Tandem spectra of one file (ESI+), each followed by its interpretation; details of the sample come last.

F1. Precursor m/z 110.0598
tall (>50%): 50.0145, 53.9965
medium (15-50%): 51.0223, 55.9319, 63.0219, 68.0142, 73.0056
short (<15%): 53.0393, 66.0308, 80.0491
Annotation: Likely formula C6H7NO ([M+H]+, ion C6H8NO+). Estimated probability 0.93. Eluted at 20 s.
Assigned peaks: 51.0223 C4H3+; 53.0393 C4H5+; 53.9965 C2NO+; 63.0219 C5H3+; 68.0142 C3H2NO+; 80.0491 C5H6N+

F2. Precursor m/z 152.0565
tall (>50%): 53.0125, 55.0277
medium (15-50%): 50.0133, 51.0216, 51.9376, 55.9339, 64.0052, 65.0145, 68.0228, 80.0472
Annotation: Composition C5H6N5O+; not identified further. Estimated probability 1.00. Eluted at 28 s.
Assigned peaks: 53.0125 C2HN2+; 55.0277 C2H3N2+; 65.0145 C3HN2+

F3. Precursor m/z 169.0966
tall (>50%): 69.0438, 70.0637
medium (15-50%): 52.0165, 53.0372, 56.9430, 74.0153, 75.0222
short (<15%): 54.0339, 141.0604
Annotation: Likely formula C8H12N2O2 ([M+H]+, ion C8H13N2O2+). Estimated probability 0.93. Eluted at 39 s.
Structure candidates for C8H12N2O2 [M+H]+, most likely first: ethyl 2-cyanopyrrolidine-1-carboxylate, CCOC(=O)N1CCCC1C#N, p=0.32; ethyl N-(1-cyanocyclobutyl)carbamate, CCOC(=O)NC1(C#N)CCC1, p=0.04; not listed, p=0.64
Assigned peaks: 52.0165 C3H2N+; 53.0372 C4H5+; 54.0339 C3H4N+; 69.0438 C3H5N2+; 70.0637 C4H8N+

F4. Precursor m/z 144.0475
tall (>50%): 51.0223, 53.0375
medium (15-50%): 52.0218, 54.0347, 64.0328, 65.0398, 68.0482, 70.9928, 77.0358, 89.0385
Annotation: Likely formula C6H9NOS ([M+H]+, ion C6H10NOS+). Estimated probability 0.91. Eluted at 39 s.
Structure candidates for C6H9NOS [M+H]+, most likely first: 1-isothiocyanato-2-methoxycyclobutane, COC1CCC1N=C=S, p=0.06; Raphanusamide, COC=C1CCNC1=S, p=0.05; not listed, p=0.89
Assigned peaks: 51.0223 C4H3+; 53.0375 C4H5+; 54.0347 C3H4N+; 65.0398 C5H5+; 68.0482 C4H6N+

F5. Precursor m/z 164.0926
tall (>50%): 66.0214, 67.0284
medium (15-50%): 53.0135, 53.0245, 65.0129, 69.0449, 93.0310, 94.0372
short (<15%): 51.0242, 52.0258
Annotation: Composition C7H10N5+; not identified further. Estimated probability 0.99. Eluted at 41 s.
Assigned peaks: 51.0242 C4H3+; 53.0135 C2HN2+; 65.0129 C3HN2+; 67.0284 C3H3N2+; 69.0449 C3H5N2+

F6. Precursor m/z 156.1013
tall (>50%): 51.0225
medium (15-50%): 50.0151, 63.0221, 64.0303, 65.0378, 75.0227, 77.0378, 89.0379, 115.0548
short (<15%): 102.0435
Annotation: Composition C8H14NO2+; not identified further. Estimated probability 0.95. Eluted at 55 s.
Assigned peaks: 51.0225 C4H3+; 63.0221 C5H3+; 65.0378 C5H5+; 77.0378 C6H5+; 89.0379 C7H5+

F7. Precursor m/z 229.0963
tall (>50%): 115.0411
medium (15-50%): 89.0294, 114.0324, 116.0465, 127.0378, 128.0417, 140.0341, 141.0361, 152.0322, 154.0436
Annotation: No confident match or formula. Eluted at 59 s.

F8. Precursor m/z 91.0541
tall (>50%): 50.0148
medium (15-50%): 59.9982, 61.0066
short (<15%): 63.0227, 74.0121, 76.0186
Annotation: Ion formula probably C7H7+. Estimated probability 0.83. Eluted at 85 s.
Assigned peaks: 63.0227 C5H3+

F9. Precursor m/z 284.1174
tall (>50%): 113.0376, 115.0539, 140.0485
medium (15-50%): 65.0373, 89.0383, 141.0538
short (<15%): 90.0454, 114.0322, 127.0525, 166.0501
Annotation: Likely formula C19H13N3 ([M+H]+, ion C19H14N3+). Estimated probability 0.96. Eluted at 94 s.
Structure candidates for C19H13N3 [M+H]+, most likely first: Eudistomin U, c1ccc2c(-c3nccc4c3[nH]c3ccccc34)c[nH]c2c1, p=0.11; Marinoquinoline E, c1ccc2c(c1)nc(-c1c[nH]c3ccccc13)c1[nH]ccc12, p=0.10; not listed, p=0.79
Assigned peaks: 65.0373 C5H5+; 89.0383 C7H5+; 113.0376 C9H5+; 115.0539 C9H7+; 127.0525 C10H7+; 140.0485 C10H6N+

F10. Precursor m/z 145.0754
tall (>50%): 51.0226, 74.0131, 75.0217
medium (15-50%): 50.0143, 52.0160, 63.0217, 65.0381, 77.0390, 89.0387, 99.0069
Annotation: Likely formula C9H8N2 ([M+H]+, ion C9H9N2+). Estimated probability 0.91. Eluted at 94 s.
Assigned peaks: 51.0226 C4H3+; 63.0217 C5H3+; 65.0381 C5H5+; 77.0390 C6H5+; 89.0387 C7H5+

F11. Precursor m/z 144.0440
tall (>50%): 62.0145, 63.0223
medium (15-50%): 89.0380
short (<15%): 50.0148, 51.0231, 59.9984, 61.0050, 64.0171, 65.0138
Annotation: Composition C9H6NO+; not identified further. Estimated probability 1.00. Eluted at 107 s.
Assigned peaks: 51.0231 C4H3+; 63.0223 C5H3+; 89.0380 C7H5+

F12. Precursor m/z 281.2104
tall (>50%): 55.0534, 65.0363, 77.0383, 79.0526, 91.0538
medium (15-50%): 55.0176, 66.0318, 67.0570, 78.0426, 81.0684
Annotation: Composition C17H29O3+; not identified further. Estimated probability 0.98. Eluted at 129 s.
Assigned peaks: 55.0176 C3H3O+; 55.0534 C4H7+; 77.0383 C6H5+; 79.0526 C6H7+; 81.0684 C6H9+; 91.0538 C7H7+

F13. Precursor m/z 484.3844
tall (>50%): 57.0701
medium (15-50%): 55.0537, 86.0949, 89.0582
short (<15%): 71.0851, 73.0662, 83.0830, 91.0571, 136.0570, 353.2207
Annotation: Composition C24H54NO8+; not identified further. Estimated probability 0.92. Eluted at 139 s.
Assigned peaks: 55.0537 C4H7+; 57.0701 C4H9+; 71.0851 C5H11+; 89.0582 C4H9O2+

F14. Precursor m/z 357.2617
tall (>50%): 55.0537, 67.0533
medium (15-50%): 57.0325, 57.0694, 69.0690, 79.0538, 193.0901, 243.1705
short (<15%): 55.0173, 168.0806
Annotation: Likely formula C20H36O5 ([M+H]+, ion C20H37O5+). Estimated probability 0.90. Eluted at 142 s.
Assigned peaks: 55.0173 C3H3O+; 55.0537 C4H7+; 57.0325 C3H5O+; 57.0694 C4H9+; 67.0533 C5H7+; 69.0690 C5H9+; 79.0538 C6H7+

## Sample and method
Organism: Antarctic bacteria
MS platform: Agilent QTOF
Study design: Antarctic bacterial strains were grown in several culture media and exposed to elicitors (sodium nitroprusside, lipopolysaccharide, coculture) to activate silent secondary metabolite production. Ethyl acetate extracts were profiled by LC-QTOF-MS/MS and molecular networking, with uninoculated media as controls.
Medium: M2
Data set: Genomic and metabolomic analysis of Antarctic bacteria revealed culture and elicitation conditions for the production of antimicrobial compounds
